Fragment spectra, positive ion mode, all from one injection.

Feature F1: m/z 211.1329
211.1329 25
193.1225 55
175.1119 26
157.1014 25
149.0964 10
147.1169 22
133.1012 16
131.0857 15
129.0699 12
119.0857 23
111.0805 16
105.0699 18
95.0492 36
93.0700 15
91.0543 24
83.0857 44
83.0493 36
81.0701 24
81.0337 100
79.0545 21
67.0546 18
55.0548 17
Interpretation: The ion is C12H19O3+. RT 195 s.
Peak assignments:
m/z 55.0548 C4H7+ (C8H12O3 lost)
m/z 67.0546 C5H7+ (C7H12O3 lost)
m/z 79.0545 C6H7+ (C6H12O3 lost)
m/z 81.0337 C5H5O+ (C7H14O2 lost)
m/z 81.0701 C6H9+ (C6H10O3 lost)
m/z 83.0493 C5H7O+ (C7H12O2 lost)
m/z 83.0857 C6H11+ (C6H8O3 lost)
m/z 91.0543 C7H7+ (C5H12O3 lost)
m/z 93.0700 C7H9+ (C5H10O3 lost)
m/z 95.0492 C6H7O+ (C6H12O2 lost)
m/z 105.0699 C8H9+ (C4H10O3 lost)
m/z 111.0805 C7H11O+ (C5H8O2 lost)
m/z 119.0857 C9H11+ (C3H8O3 lost)
m/z 129.0699 C10H9+ (C2H10O3 lost)
m/z 131.0857 C10H11+ (C2H8O3 lost)
m/z 133.1012 C10H13+ (C2H6O3 lost)
m/z 147.1169 C11H15+ (CH2O2 + H2O lost)
m/z 149.0964 C10H13O+ (C2H6O2 lost)
m/z 157.1014 C12H13+ (3 H2O lost)
m/z 175.1119 C12H15O+ (2 H2O lost)
m/z 193.1225 C12H17O2+ (H2O lost)
m/z 211.1329 C12H19O3+ (precursor)

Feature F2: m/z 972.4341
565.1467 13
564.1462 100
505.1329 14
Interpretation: Not annotated. RT 197 s.

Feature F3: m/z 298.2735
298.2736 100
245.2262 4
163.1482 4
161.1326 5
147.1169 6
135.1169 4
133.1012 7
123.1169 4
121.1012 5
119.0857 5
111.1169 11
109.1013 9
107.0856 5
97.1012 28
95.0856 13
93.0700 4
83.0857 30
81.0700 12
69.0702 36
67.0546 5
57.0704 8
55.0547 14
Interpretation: The ion is C18H36NO2+. RT 197 s.
Peak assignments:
m/z 55.0547 C4H7+
m/z 57.0704 C4H9+
m/z 67.0546 C5H7+
m/z 69.0702 C5H9+
m/z 81.0700 C6H9+
m/z 83.0857 C6H11+
m/z 93.0700 C7H9+
m/z 95.0856 C7H11+
m/z 97.1012 C7H13+
m/z 107.0856 C8H11+ (C10H25NO2 lost)
m/z 109.1013 C8H13+ (C10H23NO2 lost)
m/z 111.1169 C8H15+ (C10H21NO2 lost)
m/z 119.0857 C9H11+ (C9H25NO2 lost)
m/z 121.1012 C9H13+ (C9H23NO2 lost)
m/z 123.1169 C9H15+ (C9H21NO2 lost)
m/z 133.1012 C10H13+ (C8H23NO2 lost)
m/z 135.1169 C10H15+ (C8H21NO2 lost)
m/z 147.1169 C11H15+ (C7H21NO2 lost)
m/z 161.1326 C12H17+ (C6H19NO2 lost)
m/z 163.1482 C12H19+ (C6H17NO2 lost)
m/z 245.2262 C18H29+ (2 H2O + NH3 lost)
m/z 298.2736 C18H36NO2+ (precursor)

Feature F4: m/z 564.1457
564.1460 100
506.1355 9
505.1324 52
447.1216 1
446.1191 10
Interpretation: Unassigned. RT 197 s.

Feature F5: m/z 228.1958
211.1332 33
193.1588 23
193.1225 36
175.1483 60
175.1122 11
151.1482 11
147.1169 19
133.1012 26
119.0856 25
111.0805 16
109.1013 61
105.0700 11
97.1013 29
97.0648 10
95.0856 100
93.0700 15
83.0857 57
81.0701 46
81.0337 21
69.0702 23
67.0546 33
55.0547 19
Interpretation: The ion is C13H26NO2+. Likely class: Fatty Acyls. RT 197 s.
Peak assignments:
m/z 55.0547 C4H7+ (C9H19NO2 lost)
m/z 67.0546 C5H7+ (C8H19NO2 lost)
m/z 69.0702 C5H9+ (C8H17NO2 lost)
m/z 81.0337 C5H5O+ (C8H21NO lost)
m/z 81.0701 C6H9+ (C7H17NO2 lost)
m/z 83.0857 C6H11+ (C7H15NO2 lost)
m/z 93.0700 C7H9+ (C6H17NO2 lost)
m/z 95.0856 C7H11+ (C6H15NO2 lost)
m/z 97.0648 C6H9O+ (C7H17NO lost)
m/z 97.1013 C7H13+ (C6H13NO2 lost)
m/z 105.0700 C8H9+ (C5H17NO2 lost)
m/z 109.1013 C8H13+ (C5H13NO2 lost)
m/z 111.0805 C7H11O+ (C6H15NO lost)
m/z 119.0856 C9H11+ (C4H15NO2 lost)
m/z 133.1012 C10H13+ (C3H13NO2 lost)
m/z 147.1169 C11H15+ (C2H11NO2 lost)
m/z 151.1482 C11H19+ (C2H7NO2 lost)
m/z 175.1483 C13H19+ (2 H2O + NH3 lost)
m/z 193.1588 C13H21O+ (H2O + NH3 lost)

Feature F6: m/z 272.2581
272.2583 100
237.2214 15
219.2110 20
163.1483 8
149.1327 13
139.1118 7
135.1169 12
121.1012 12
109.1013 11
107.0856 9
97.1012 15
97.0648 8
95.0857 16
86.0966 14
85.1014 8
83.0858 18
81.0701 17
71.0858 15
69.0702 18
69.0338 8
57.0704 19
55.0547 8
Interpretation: The ion is C16H34NO2+. Likely class: Fatty Acyls. RT 198 s.
Peak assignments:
m/z 55.0547 C4H7+
m/z 57.0704 C4H9+
m/z 69.0338 C4H5O+
m/z 69.0702 C5H9+
m/z 71.0858 C5H11+
m/z 81.0701 C6H9+ (C10H25NO2 lost)
m/z 83.0858 C6H11+ (C10H23NO2 lost)
m/z 85.1014 C6H13+ (C10H21NO2 lost)
m/z 95.0857 C7H11+ (C9H23NO2 lost)
m/z 97.0648 C6H9O+ (C10H25NO lost)
m/z 97.1012 C7H13+ (C9H21NO2 lost)
m/z 107.0856 C8H11+ (C8H23NO2 lost)
m/z 109.1013 C8H13+ (C8H21NO2 lost)
m/z 121.1012 C9H13+ (C7H21NO2 lost)
m/z 135.1169 C10H15+ (C6H19NO2 lost)
m/z 139.1118 C9H15O+ (C7H19NO lost)
m/z 149.1327 C11H17+ (C5H17NO2 lost)
m/z 219.2110 C16H27+ (2 H2O + NH3 lost)
m/z 237.2214 C16H29O+ (H2O + NH3 lost)
m/z 272.2583 C16H34NO2+ (precursor)

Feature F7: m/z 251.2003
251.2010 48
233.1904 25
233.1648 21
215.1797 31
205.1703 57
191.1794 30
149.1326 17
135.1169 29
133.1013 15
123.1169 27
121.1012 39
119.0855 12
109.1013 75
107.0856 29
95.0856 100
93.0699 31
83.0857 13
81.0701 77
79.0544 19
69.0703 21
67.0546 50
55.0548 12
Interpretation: The ion is C16H27O2+. RT 199 s.
Peak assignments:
m/z 55.0548 C4H7+ (C12H20O2 lost)
m/z 67.0546 C5H7+ (C11H20O2 lost)
m/z 69.0703 C5H9+ (C11H18O2 lost)
m/z 79.0544 C6H7+ (C10H20O2 lost)
m/z 81.0701 C6H9+ (C10H18O2 lost)
m/z 83.0857 C6H11+ (C10H16O2 lost)
m/z 93.0699 C7H9+ (C9H18O2 lost)
m/z 95.0856 C7H11+ (C9H16O2 lost)
m/z 107.0856 C8H11+ (C8H16O2 lost)
m/z 109.1013 C8H13+ (C8H14O2 lost)
m/z 119.0855 C9H11+ (C7H16O2 lost)
m/z 121.1012 C9H13+ (C7H14O2 lost)
m/z 123.1169 C9H15+ (C7H12O2 lost)
m/z 133.1013 C10H13+ (C6H14O2 lost)
m/z 135.1169 C10H15+ (C6H12O2 lost)
m/z 149.1326 C11H17+ (C5H10O2 lost)
m/z 191.1794 C14H23+ (C2H4O2 lost)
m/z 215.1797 C16H23+ (2 H2O lost)
m/z 233.1904 C16H25O+ (H2O lost)
m/z 251.2010 C16H27O2+ (precursor)

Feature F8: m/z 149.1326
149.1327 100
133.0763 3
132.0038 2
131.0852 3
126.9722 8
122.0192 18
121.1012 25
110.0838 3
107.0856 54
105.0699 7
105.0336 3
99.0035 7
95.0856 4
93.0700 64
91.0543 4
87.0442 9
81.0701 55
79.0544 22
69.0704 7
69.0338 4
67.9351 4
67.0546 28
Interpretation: The ion is C11H17+. RT 200 s.
Peak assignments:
m/z 67.0546 C5H7+ (C6H10 lost)
m/z 69.0704 C5H9+ (C6H8 lost)
m/z 79.0544 C6H7+ (C5H10 lost)
m/z 81.0701 C6H9+ (C5H8 lost)
m/z 91.0543 C7H7+ (C4H10 lost)
m/z 93.0700 C7H9+ (C4H8 lost)
m/z 95.0856 C7H11+ (C4H6 lost)
m/z 105.0699 C8H9+ (C3H8 lost)
m/z 107.0856 C8H11+ (C3H6 lost)
m/z 121.1012 C9H13+ (C2H4 lost)
m/z 149.1327 C11H17+ (precursor)

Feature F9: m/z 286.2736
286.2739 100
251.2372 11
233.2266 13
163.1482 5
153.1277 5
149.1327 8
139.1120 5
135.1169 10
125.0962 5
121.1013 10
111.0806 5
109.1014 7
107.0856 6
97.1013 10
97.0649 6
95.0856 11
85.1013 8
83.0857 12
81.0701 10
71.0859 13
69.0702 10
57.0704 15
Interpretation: The ion is C17H36NO2+. Likely class: Fatty Acyls. RT 200 s.
Peak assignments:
m/z 57.0704 C4H9+
m/z 69.0702 C5H9+
m/z 71.0859 C5H11+
m/z 81.0701 C6H9+
m/z 83.0857 C6H11+
m/z 85.1013 C6H13+
m/z 95.0856 C7H11+ (C10H25NO2 lost)
m/z 97.0649 C6H9O+ (C11H27NO lost)
m/z 97.1013 C7H13+ (C10H23NO2 lost)
m/z 107.0856 C8H11+ (C9H25NO2 lost)
m/z 109.1014 C8H13+ (C9H23NO2 lost)
m/z 111.0806 C7H11O+ (C10H25NO lost)
m/z 121.1013 C9H13+ (C8H23NO2 lost)
m/z 125.0962 C8H13O+ (C9H23NO lost)
m/z 135.1169 C10H15+ (C7H21NO2 lost)
m/z 139.1120 C9H15O+ (C8H21NO lost)
m/z 149.1327 C11H17+ (C6H19NO2 lost)
m/z 153.1277 C10H17O+ (C7H19NO lost)
m/z 233.2266 C17H29+ (2 H2O + NH3 lost)
m/z 251.2372 C17H31O+ (H2O + NH3 lost)
m/z 286.2739 C17H36NO2+ (precursor)

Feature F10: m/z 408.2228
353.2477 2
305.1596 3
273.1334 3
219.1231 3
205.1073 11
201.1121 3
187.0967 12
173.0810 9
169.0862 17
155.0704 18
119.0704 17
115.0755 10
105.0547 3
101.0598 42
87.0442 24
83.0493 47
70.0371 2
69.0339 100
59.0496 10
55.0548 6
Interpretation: C18H34NO9+; most likely C18H30O9 as [M+NH4]+. No structure assigned. Likely class: Carboxylic acids and derivatives. RT 200 s.
Peak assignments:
m/z 55.0548 C4H7+
m/z 59.0496 C3H7O+
m/z 69.0339 C4H5O+
m/z 83.0493 C5H7O+
m/z 87.0442 C4H7O2+
m/z 101.0598 C5H9O2+
m/z 115.0755 C6H11O2+
m/z 119.0704 C5H11O3+
m/z 155.0704 C8H11O3+
m/z 169.0862 C9H13O3+
m/z 173.0810 C8H13O4+
m/z 187.0967 C9H15O4+
m/z 205.1073 C9H17O5+

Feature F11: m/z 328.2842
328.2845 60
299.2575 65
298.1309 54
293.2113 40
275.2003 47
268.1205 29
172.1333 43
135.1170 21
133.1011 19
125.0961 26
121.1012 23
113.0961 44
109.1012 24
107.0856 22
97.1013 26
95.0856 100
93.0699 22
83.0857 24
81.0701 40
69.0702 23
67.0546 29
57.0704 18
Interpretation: The ion is C19H38NO3+. RT 201 s.
Peak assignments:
m/z 57.0704 C4H9+
m/z 67.0546 C5H7+
m/z 69.0702 C5H9+
m/z 81.0701 C6H9+
m/z 83.0857 C6H11+
m/z 93.0699 C7H9+
m/z 95.0856 C7H11+
m/z 97.1013 C7H13+
m/z 107.0856 C8H11+
m/z 109.1012 C8H13+
m/z 113.0961 C7H13O+
m/z 121.1012 C9H13+
m/z 125.0961 C8H13O+
m/z 133.1011 C10H13+ (C9H25NO3 lost)
m/z 135.1170 C10H15+ (C9H23NO3 lost)
m/z 172.1333 C9H18NO2+ (C10H20O lost)
m/z 299.2575 C18H35O3+ (CH3N lost)
m/z 328.2845 C19H38NO3+ (precursor)

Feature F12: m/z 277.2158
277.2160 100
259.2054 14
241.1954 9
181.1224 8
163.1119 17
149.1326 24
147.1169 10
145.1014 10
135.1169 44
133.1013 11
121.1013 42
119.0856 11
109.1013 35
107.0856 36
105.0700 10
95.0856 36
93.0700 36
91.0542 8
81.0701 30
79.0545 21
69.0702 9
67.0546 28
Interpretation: The ion is C18H29O2+. RT 201 s.
Peak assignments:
m/z 67.0546 C5H7+
m/z 69.0702 C5H9+
m/z 79.0545 C6H7+ (C12H22O2 lost)
m/z 81.0701 C6H9+ (C12H20O2 lost)
m/z 91.0542 C7H7+ (C11H22O2 lost)
m/z 93.0700 C7H9+ (C11H20O2 lost)
m/z 95.0856 C7H11+ (C11H18O2 lost)
m/z 105.0700 C8H9+ (C10H20O2 lost)
m/z 107.0856 C8H11+ (C10H18O2 lost)
m/z 109.1013 C8H13+ (C10H16O2 lost)
m/z 119.0856 C9H11+ (C9H18O2 lost)
m/z 121.1013 C9H13+ (C9H16O2 lost)
m/z 133.1013 C10H13+ (C8H16O2 lost)
m/z 135.1169 C10H15+ (C8H14O2 lost)
m/z 145.1014 C11H13+ (C7H16O2 lost)
m/z 147.1169 C11H15+ (C7H14O2 lost)
m/z 149.1326 C11H17+ (C7H12O2 lost)
m/z 163.1119 C11H15O+ (C7H14O lost)
m/z 181.1224 C11H17O2+ (C7H12 lost)
m/z 241.1954 C18H25+ (2 H2O lost)
m/z 259.2054 C18H27O+ (H2O lost)
m/z 277.2160 C18H29O2+ (precursor)

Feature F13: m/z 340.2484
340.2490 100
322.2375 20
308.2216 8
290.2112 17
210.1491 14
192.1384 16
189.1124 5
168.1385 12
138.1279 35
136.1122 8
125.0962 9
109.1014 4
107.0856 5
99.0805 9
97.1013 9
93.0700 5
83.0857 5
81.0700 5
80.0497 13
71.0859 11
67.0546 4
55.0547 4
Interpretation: The ion is C19H34NO4+. RT 204 s.
Peak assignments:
m/z 55.0547 C4H7+
m/z 67.0546 C5H7+
m/z 71.0859 C5H11+
m/z 80.0497 C5H6N+
m/z 81.0700 C6H9+
m/z 83.0857 C6H11+
m/z 93.0700 C7H9+
m/z 97.1013 C7H13+
m/z 99.0805 C6H11O+
m/z 107.0856 C8H11+
m/z 109.1014 C8H13+
m/z 125.0962 C8H13O+
m/z 136.1122 C9H14N+
m/z 138.1279 C9H16N+
m/z 168.1385 C10H18NO+ (C9H16O3 lost)
m/z 189.1124 C9H17O4+ (C10H17N lost)
m/z 192.1384 C12H18NO+ (C7H16O3 lost)
m/z 210.1491 C12H20NO2+ (C7H14O2 lost)
m/z 290.2112 C18H28NO2+ (CH6O2 lost)
m/z 308.2216 C18H30NO3+ (CH4O lost)
m/z 322.2375 C19H32NO3+ (H2O lost)
m/z 340.2490 C19H34NO4+ (precursor)

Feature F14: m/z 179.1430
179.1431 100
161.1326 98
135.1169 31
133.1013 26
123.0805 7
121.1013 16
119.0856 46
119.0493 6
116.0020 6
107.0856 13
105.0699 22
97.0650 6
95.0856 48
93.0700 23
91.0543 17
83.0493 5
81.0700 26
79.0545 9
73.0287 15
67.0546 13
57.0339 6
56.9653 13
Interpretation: The ion is C12H19O+. RT 205 s.
Peak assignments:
m/z 57.0339 C3H5O+ (C9H14 lost)
m/z 67.0546 C5H7+ (C7H12O lost)
m/z 79.0545 C6H7+ (C6H12O lost)
m/z 81.0700 C6H9+ (C6H10O lost)
m/z 83.0493 C5H7O+ (C7H12 lost)
m/z 91.0543 C7H7+ (C5H12O lost)
m/z 93.0700 C7H9+ (C5H10O lost)
m/z 95.0856 C7H11+ (C5H8O lost)
m/z 97.0650 C6H9O+ (C6H10 lost)
m/z 105.0699 C8H9+ (C4H10O lost)
m/z 107.0856 C8H11+ (C4H8O lost)
m/z 119.0856 C9H11+ (C3H8O lost)
m/z 121.1013 C9H13+ (C3H6O lost)
m/z 123.0805 C8H11O+ (C4H8 lost)
m/z 133.1013 C10H13+ (C2H6O lost)
m/z 135.1169 C10H15+ (C2H4O lost)
m/z 161.1326 C12H17+ (H2O lost)
m/z 179.1431 C12H19O+ (precursor)

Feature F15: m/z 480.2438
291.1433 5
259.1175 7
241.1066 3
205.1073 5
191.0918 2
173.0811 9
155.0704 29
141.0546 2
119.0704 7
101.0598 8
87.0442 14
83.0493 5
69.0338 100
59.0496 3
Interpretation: C21H38NO11+; most likely C21H34O11 as [M+NH4]+. No structure assigned. Likely class: Carboxylic acids and derivatives. RT 206 s.
Possible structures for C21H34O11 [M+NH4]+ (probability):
COC(=O)CC(C)OC(=O)CC(C)OC(=O)CC(C)OC(=O)CC(C)OC(=O)CC(C)O (in silico) 0.20
not listed 0.80
Peak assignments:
m/z 69.0338 C4H5O+
m/z 83.0493 C5H7O+
m/z 87.0442 C4H7O2+
m/z 101.0598 C5H9O2+
m/z 119.0704 C5H11O3+
m/z 155.0704 C8H11O3+
m/z 173.0811 C8H13O4+
m/z 205.1073 C9H17O5+
m/z 259.1175 C12H19O6+
m/z 291.1433 C13H23O7+ (C8H15NO4 lost)

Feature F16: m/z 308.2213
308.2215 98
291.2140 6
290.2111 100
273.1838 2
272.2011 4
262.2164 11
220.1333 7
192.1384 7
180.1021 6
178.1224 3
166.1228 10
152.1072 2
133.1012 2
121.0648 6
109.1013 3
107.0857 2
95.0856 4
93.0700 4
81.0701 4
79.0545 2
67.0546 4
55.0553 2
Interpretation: The ion is C18H30NO3+. RT 207 s.
Peak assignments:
m/z 95.0856 C7H11+
m/z 121.0648 C8H9O+ (C10H21NO2 lost)
m/z 166.1228 C10H16NO+ (C8H14O2 lost)
m/z 180.1021 C10H14NO2+ (C8H16O lost)
m/z 192.1384 C12H18NO+ (C6H12O2 lost)
m/z 220.1333 C13H18NO2+ (C5H12O lost)
m/z 262.2164 C17H28NO+ (CH2O2 lost)
m/z 272.2011 C18H26NO+ (2 H2O lost)
m/z 290.2111 C18H28NO2+ (H2O lost)
m/z 308.2215 C18H30NO3+ (precursor)

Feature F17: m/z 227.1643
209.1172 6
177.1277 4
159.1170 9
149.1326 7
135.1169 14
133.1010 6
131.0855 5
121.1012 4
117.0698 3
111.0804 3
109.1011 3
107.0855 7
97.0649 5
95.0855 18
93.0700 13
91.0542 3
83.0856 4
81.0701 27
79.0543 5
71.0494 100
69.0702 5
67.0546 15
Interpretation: The ion is C13H23O3+. Likely class: Fatty Acyls. RT 208 s.
Peak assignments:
m/z 67.0546 C5H7+ (C8H16O3 lost)
m/z 69.0702 C5H9+ (C8H14O3 lost)
m/z 71.0494 C4H7O+ (C9H16O2 lost)
m/z 79.0543 C6H7+ (C7H16O3 lost)
m/z 81.0701 C6H9+ (C7H14O3 lost)
m/z 93.0700 C7H9+ (C6H14O3 lost)
m/z 95.0855 C7H11+ (C6H12O3 lost)
m/z 97.0649 C6H9O+ (C7H14O2 lost)
m/z 107.0855 C8H11+ (C5H12O3 lost)
m/z 121.1012 C9H13+ (C4H10O3 lost)
m/z 131.0855 C10H11+ (C3H12O3 lost)
m/z 133.1010 C10H13+ (C3H10O3 lost)
m/z 135.1169 C10H15+ (C3H8O3 lost)
m/z 149.1326 C11H17+ (C2H6O3 lost)
m/z 159.1170 C12H15+ (CH8O3 lost)
m/z 177.1277 C12H17O+ (CH6O2 lost)

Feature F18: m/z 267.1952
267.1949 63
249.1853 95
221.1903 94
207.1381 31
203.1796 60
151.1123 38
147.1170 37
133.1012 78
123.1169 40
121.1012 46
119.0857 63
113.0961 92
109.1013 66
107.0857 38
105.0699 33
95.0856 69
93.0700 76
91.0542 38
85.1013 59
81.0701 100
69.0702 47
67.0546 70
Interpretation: The ion is C16H27O3+. RT 209 s.
Peak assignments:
m/z 67.0546 C5H7+
m/z 69.0702 C5H9+ (C11H18O3 lost)
m/z 81.0701 C6H9+ (C10H18O3 lost)
m/z 85.1013 C6H13+ (C10H14O3 lost)
m/z 91.0542 C7H7+ (C9H20O3 lost)
m/z 93.0700 C7H9+ (C9H18O3 lost)
m/z 95.0856 C7H11+ (C9H16O3 lost)
m/z 105.0699 C8H9+ (C8H18O3 lost)
m/z 107.0857 C8H11+ (C8H16O3 lost)
m/z 109.1013 C8H13+ (C8H14O3 lost)
m/z 113.0961 C7H13O+ (C9H14O2 lost)
m/z 119.0857 C9H11+ (C7H16O3 lost)
m/z 121.1012 C9H13+ (C7H14O3 lost)
m/z 123.1169 C9H15+ (C7H12O3 lost)
m/z 133.1012 C10H13+ (C6H14O3 lost)
m/z 147.1170 C11H15+ (C5H12O3 lost)
m/z 151.1123 C10H15O+ (C6H12O2 lost)
m/z 203.1796 C15H23+ (CH2O2 + H2O lost)
m/z 207.1381 C13H19O2+ (C3H8O lost)
m/z 221.1903 C15H25O+ (CH2O2 lost)
m/z 249.1853 C16H25O2+ (H2O lost)
m/z 267.1949 C16H27O3+ (precursor)

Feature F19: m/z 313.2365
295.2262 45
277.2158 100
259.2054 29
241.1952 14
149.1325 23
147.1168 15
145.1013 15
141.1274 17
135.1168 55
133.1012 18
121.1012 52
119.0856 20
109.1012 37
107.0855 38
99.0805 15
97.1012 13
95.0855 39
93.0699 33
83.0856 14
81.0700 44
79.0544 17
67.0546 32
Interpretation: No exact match. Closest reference: FA 18:2;O3 ([M+H-H2O]+ 311.2217), shifted by +2.0157 (+H2). That gives C18H33O4+. Likely change: two more hydrogens (a reduced form). The scaffold is a hypothesis. RT 210 s.
Peak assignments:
m/z 67.0546 C5H7+
m/z 79.0544 C6H7+
m/z 81.0700 C6H9+
m/z 83.0856 C6H11+
m/z 93.0699 C7H9+
m/z 95.0855 C7H11+
m/z 97.1012 C7H13+
m/z 99.0805 C6H11O+
m/z 107.0855 C8H11+
m/z 109.1012 C8H13+
m/z 119.0856 C9H11+ (C9H22O4 lost)
m/z 121.1012 C9H13+ (C9H20O4 lost)
m/z 133.1012 C10H13+ (C8H20O4 lost)
m/z 135.1168 C10H15+ (C8H18O4 lost)
m/z 145.1013 C11H13+ (C7H20O4 lost)
m/z 147.1168 C11H15+ (C7H18O4 lost)
m/z 149.1325 C11H17+ (C7H16O4 lost)
m/z 241.1952 C18H25+ (H8O4 lost)
m/z 259.2054 C18H27O+ (3 H2O lost)
m/z 277.2158 C18H29O2+ (2 H2O lost)
m/z 295.2262 C18H31O3+ (H2O lost)

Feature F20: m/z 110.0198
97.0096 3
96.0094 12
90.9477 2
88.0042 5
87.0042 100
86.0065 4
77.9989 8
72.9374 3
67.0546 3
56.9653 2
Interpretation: Unassigned. RT 210 s.

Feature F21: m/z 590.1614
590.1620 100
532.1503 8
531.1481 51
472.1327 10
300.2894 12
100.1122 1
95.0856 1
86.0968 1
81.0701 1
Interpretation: Unknown. RT 212 s.

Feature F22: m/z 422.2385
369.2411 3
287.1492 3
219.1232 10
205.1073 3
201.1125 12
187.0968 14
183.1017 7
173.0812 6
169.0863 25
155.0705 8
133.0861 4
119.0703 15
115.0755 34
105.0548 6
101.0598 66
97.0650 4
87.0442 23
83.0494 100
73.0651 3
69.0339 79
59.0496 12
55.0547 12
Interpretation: C19H36NO9+; most likely C19H32O9 as [M+NH4]+. No structure assigned. Likely class: Carboxylic acids and derivatives. RT 213 s.
Peak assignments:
m/z 55.0547 C4H7+
m/z 59.0496 C3H7O+
m/z 69.0339 C4H5O+
m/z 83.0494 C5H7O+
m/z 87.0442 C4H7O2+
m/z 101.0598 C5H9O2+
m/z 105.0548 C4H9O3+
m/z 115.0755 C6H11O2+
m/z 119.0703 C5H11O3+
m/z 133.0861 C6H13O3+
m/z 155.0705 C8H11O3+
m/z 169.0863 C9H13O3+
m/z 173.0812 C8H13O4+
m/z 183.1017 C10H15O3+
m/z 187.0968 C9H15O4+
m/z 201.1125 C10H17O4+
m/z 219.1232 C10H19O5+

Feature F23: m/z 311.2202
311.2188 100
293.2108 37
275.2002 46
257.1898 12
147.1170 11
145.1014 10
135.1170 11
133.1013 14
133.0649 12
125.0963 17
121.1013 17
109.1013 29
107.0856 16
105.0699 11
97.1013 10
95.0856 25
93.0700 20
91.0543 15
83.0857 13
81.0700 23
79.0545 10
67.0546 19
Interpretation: No annotation. RT 214 s.

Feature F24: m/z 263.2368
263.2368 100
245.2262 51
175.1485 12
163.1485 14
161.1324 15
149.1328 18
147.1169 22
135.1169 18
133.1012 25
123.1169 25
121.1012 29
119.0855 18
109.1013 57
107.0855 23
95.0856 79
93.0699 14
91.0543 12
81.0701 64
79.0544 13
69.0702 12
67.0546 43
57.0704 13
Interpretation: The ion is C18H31O+. Likely class: Fatty Acyls. RT 215 s.
Peak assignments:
m/z 57.0704 C4H9+
m/z 67.0546 C5H7+ (C13H24O lost)
m/z 69.0702 C5H9+ (C13H22O lost)
m/z 79.0544 C6H7+ (C12H24O lost)
m/z 81.0701 C6H9+ (C12H22O lost)
m/z 91.0543 C7H7+ (C11H24O lost)
m/z 93.0699 C7H9+ (C11H22O lost)
m/z 95.0856 C7H11+ (C11H20O lost)
m/z 107.0855 C8H11+ (C10H20O lost)
m/z 109.1013 C8H13+ (C10H18O lost)
m/z 119.0855 C9H11+ (C9H20O lost)
m/z 121.1012 C9H13+ (C9H18O lost)
m/z 123.1169 C9H15+ (C9H16O lost)
m/z 133.1012 C10H13+ (C8H18O lost)
m/z 135.1169 C10H15+ (C8H16O lost)
m/z 147.1169 C11H15+ (C7H16O lost)
m/z 149.1328 C11H17+ (C7H14O lost)
m/z 161.1324 C12H17+ (C6H14O lost)
m/z 163.1485 C12H19+ (C6H12O lost)
m/z 175.1485 C13H19+ (C5H12O lost)
m/z 245.2262 C18H29+ (H2O lost)
m/z 263.2368 C18H31O+ (precursor)

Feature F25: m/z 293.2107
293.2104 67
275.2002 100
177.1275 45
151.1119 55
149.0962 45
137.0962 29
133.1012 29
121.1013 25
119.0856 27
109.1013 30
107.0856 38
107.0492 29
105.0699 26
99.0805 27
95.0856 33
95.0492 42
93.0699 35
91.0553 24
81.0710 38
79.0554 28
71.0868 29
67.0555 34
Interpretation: The ion is C18H29O3+. Likely class: Fatty Acyls. RT 216 s.
Peak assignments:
m/z 91.0553 C7H7+
m/z 93.0699 C7H9+
m/z 95.0492 C6H7O+ (C12H22O2 lost)
m/z 95.0856 C7H11+ (C11H18O3 lost)
m/z 99.0805 C6H11O+ (C12H18O2 lost)
m/z 105.0699 C8H9+ (C10H20O3 lost)
m/z 107.0492 C7H7O+ (C11H22O2 lost)
m/z 107.0856 C8H11+ (C10H18O3 lost)
m/z 109.1013 C8H13+ (C10H16O3 lost)
m/z 119.0856 C9H11+ (C9H18O3 lost)
m/z 121.1013 C9H13+ (C9H16O3 lost)
m/z 133.1012 C10H13+ (C8H16O3 lost)
m/z 137.0962 C9H13O+ (C9H16O2 lost)
m/z 149.0962 C10H13O+ (C8H16O2 lost)
m/z 151.1119 C10H15O+ (C8H14O2 lost)
m/z 177.1275 C12H17O+ (C6H12O2 lost)
m/z 275.2002 C18H27O2+ (H2O lost)
m/z 293.2104 C18H29O3+ (precursor)

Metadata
Source given for the study: environmental samples
Acquired on: Q Exactive
Preparation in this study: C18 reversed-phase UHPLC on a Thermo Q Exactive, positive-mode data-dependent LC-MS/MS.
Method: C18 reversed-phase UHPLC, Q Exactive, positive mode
Project: EMP 500 Metabolomics
